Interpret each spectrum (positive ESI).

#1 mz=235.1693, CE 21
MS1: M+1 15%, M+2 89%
- (55.084,1)
- (57.070,2) [C4H9+]
- (78.077,1)
- (86.049,1)
- (179.107,3) [C11H15O2+ (C4H8 lost)]
- (235.169,100) [precursor]
ID: Composition C15H23O2+; not identified further. Eluted at 28.5 min.
Ranked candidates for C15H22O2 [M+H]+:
  3,5-Di-tert-butylsalicylaldehyde, CC(C)(C)c1cc(C=O)c(O)c(C(C)(C)C)c1 (0.26)
  3,5-Ditert-butyl-4-hydroxybenzaldehyde, CC(C)(C)c1cc(C=O)cc(C(C)(C)C)c1O (0.08)
  other (0.66)

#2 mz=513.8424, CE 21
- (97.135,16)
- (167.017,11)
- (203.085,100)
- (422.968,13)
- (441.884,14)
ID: Unknown. Eluted at 28.5 min.

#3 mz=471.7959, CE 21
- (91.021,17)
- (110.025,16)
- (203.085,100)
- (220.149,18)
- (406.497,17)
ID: Unknown. Eluted at 28.5 min.

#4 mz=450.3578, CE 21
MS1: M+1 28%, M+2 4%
- (60.081,100) [C3H10N+]
- (102.117,8)
- (176.014,8)
- (203.085,70)
- (430.870,9)
- (450.357,19) [precursor]
ID: Tentative composition C27H48NO4+. Eluted at 28.7 min.

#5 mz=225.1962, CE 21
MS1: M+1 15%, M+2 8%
- (58.012,2)
- (60.043,2)
- (100.112,5) [C6H14N+]
- (102.128,5) [C6H16N+]
- (168.118,2)
- (225.196,100) [precursor]
ID: Composition C13H25N2O+; not identified further. Eluted at 28.7 min.
Ranked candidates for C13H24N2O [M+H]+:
  Dicyclohexylurea, O=C(NC1CCCCC1)NC1CCCCC1 (0.36)
  other (0.64)

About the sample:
Organism: Homo sapiens; human cytomegalovirus
Acquired on: Thermo Orbitrap Exploris 240
Preparation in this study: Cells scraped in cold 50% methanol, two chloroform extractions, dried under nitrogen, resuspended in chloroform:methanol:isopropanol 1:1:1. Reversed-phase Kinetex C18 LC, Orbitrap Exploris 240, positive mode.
Method: positive mode, reversed phase C18
Strain: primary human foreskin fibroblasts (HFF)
Time: 72 hours post infection
Dose: 100 ug/mL
Material: cultured primary fibroblast cells
Treatment: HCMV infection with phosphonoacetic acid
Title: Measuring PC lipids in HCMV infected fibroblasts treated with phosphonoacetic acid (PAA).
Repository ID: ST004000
